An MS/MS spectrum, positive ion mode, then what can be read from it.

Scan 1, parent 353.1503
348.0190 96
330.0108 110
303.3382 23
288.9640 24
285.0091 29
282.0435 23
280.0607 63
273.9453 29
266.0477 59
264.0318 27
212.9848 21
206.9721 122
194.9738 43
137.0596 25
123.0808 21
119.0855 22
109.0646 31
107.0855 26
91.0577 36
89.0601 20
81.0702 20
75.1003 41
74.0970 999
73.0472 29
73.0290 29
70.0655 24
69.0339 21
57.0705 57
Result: Unknown. RT 131 s.

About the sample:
Source given for the study: environmental samples
Acquired on: Q Exactive HF
Preparation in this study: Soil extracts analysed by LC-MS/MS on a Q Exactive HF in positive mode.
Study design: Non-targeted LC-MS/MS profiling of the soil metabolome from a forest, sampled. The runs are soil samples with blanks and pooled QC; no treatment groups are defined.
Method: positive mode LC-MS/MS, Q Exactive HF
Material: forest soil
Setting: forest
Project: Tuebingen Forest Soil Meta-Metabolome
